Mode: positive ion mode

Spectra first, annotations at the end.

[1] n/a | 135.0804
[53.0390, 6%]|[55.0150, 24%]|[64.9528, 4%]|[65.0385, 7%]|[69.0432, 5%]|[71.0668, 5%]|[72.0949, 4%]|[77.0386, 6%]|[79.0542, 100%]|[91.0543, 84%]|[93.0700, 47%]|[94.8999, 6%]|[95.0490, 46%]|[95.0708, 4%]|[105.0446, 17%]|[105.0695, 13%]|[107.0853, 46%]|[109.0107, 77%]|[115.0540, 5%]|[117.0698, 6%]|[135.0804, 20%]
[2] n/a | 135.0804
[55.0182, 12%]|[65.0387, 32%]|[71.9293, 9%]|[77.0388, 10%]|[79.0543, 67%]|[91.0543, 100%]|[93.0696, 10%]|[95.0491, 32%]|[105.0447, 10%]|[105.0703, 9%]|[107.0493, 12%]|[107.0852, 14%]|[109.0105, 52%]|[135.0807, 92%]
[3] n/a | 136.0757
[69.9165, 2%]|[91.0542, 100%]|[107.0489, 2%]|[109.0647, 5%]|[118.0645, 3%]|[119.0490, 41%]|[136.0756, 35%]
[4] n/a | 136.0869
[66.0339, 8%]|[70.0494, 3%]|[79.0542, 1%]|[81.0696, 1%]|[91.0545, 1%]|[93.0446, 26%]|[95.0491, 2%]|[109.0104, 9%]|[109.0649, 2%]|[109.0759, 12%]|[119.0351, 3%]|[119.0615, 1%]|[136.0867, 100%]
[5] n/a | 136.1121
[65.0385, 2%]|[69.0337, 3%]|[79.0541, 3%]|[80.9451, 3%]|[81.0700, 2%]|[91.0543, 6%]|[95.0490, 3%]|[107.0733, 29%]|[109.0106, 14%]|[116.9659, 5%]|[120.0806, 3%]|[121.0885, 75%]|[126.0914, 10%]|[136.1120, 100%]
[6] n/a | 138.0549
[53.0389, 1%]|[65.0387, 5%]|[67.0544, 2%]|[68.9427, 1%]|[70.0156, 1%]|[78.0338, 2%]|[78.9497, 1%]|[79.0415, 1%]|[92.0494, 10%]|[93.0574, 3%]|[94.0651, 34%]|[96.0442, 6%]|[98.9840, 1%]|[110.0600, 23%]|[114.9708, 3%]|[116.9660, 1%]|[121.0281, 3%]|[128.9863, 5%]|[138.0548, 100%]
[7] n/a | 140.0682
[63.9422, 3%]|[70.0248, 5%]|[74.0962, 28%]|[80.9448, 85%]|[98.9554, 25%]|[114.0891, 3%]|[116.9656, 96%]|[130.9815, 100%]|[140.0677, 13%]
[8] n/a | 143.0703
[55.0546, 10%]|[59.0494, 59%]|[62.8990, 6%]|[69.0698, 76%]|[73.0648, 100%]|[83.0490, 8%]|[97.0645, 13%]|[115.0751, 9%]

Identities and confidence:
1 (135.0804): The ion is C9H11O+. Confidence 1.00.
Annotated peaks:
  53.0390 C4H5+ (loss of C5H6O)
  65.0385 C5H5+ (loss of C4H6O)
  77.0386 C6H5+ (loss of C3H6O)
  79.0542 C6H7+ (loss of C3H4O)
  91.0543 C7H7+ (loss of C2H4O)
  93.0700 C7H9+ (loss of C2H2O)
  95.0490 C6H7O+ (loss of C3H4)
  105.0695 C8H9+ (loss of CH2O)
  107.0853 C8H11+ (loss of CO)
  117.0698 C9H9+ (loss of H2O)
  135.0804 C9H11O+ (precursor)
2 (135.0804): The ion is C9H11O+.
Annotated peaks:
  55.0182 C3H3O+ (loss of C6H8)
  65.0387 C5H5+ (loss of C4H6O)
  77.0388 C6H5+ (loss of C3H6O)
  79.0543 C6H7+ (loss of C3H4O)
  91.0543 C7H7+ (loss of C2H4O)
  93.0696 C7H9+ (loss of C2H2O)
  95.0491 C6H7O+ (loss of C3H4)
  105.0703 C8H9+ (loss of CH2O)
  107.0493 C7H7O+ (loss of C2H4)
  107.0852 C8H11+ (loss of CO)
  135.0807 C9H11O+ (precursor)
3 (136.0757): The ion is C8H10NO+. Confidence 1.00.
Annotated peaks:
  91.0542 C7H7+ (loss of CH3NO)
  109.0647 C7H9O+ (loss of HCN)
  119.0490 C8H7O+ (loss of NH3)
  136.0756 C8H10NO+ (precursor)
4 (136.0869): The ion is C7H10N3+. Confidence 1.00.
Annotated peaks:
  66.0339 C4H4N+ (loss of C3H6N2)
  93.0446 C5H5N2+ (loss of C2H5N)
  109.0759 C6H9N2+ (loss of HCN)
  136.0867 C7H10N3+ (precursor)
5 (136.1121): The ion is C9H14N+.
Annotated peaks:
  91.0543 C7H7+ (loss of C2H7N)
  107.0733 C7H9N+•
  121.0885 C8H11N+•
  136.1120 C9H14N+ (precursor)
6 (138.0549): The ion is C7H8NO2+. Class: Pyridines and derivatives. Confidence 1.00.
Annotated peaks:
  65.0387 C5H5+ (loss of C2H3NO2)
  67.0544 C5H7+ (loss of C2HNO2)
  78.0338 C5H4N+ (loss of C2H4O2)
  92.0494 C6H6N+ (loss of CH2O2)
  93.0574 C6H7N+•
  94.0651 C6H8N+ (loss of CO2)
  96.0442 C5H6NO+ (loss of C2H2O)
  110.0600 C6H8NO+ (loss of CO)
  121.0281 C7H5O2+ (loss of NH3)
  138.0548 C7H8NO2+ (precursor)
7 (140.0682): Unassigned.
8 (143.0703): The ion is C7H11O3+.
Annotated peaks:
  55.0546 C4H7+ (loss of C3H4O3)
  59.0494 C3H7O+ (loss of C4H4O2)
  69.0698 C5H9+ (loss of C2H2O3)
  73.0648 C4H9O+ (loss of C3H2O2)
  83.0490 C5H7O+ (loss of C2H4O2)
  97.0645 C6H9O+ (loss of CH2O2)
  115.0751 C6H11O2+ (loss of CO)
